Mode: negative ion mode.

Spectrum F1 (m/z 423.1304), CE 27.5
59.014 9 C2H3O2-
117.035 36 C8H5O-
119.050 17 C8H7O-
145.030 100 C9H5O2-
161.061 5 C10H9O2-
163.040 14 C9H7O3-
187.040 17 C11H7O3-
205.051 5 C11H9O4-
325.093 5 C15H17O8- (C5H6O2 lost)
Likely formula C20H24O10 ([M-H]-, ion C20H23O10-). Likely class: Cinnamic acids and derivatives. Confidence 0.97.

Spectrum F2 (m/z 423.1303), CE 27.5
59.014 10 C2H3O2-
71.014 5 C3H3O2-
117.035 34 C8H5O-
119.050 20 C8H7O-
145.030 100 C9H5O2-
159.045 4 C10H7O2-
161.024 6 C9H5O3-
163.040 16 C9H7O3-
187.040 17 C11H7O3-
205.051 5 C11H9O4-
275.093 5 C15H15O5-
325.093 4 C15H17O8- (C5H6O2 lost)
423.130 5 C20H23O10- (precursor)
Likely formula C20H24O10 ([M-H]-, ion C20H23O10-). Confidence 0.96.

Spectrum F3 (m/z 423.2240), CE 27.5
59.014 100 C2H3O2-
71.014 21 C3H3O2-
73.029 4 C3H5O2-
85.029 6 C4H5O2-
89.024 14 C3H5O3-
101.024 14 C4H5O3-
113.024 9 C5H5O3-
161.046 10 C6H9O5-
201.150 4 C11H21O3-
363.203 42 C17H31O8- (C2H4O2 lost)
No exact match. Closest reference: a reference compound, CC(O)C=CC1C(C)C(OC2OC(CO)C(O)C(O)C2O)C(O)CC1(C)C ([M+CH3COO]- 449.2392), shifted by -26.0157 (-C2H2). Formula C17H32O8, [M+CH3COO]-. Reads as C2H2 fewer. The formula is firmer than the structure.

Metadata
Study organism: Alsophila spinulosa
Mass spectrometer: Q Exactive
Project: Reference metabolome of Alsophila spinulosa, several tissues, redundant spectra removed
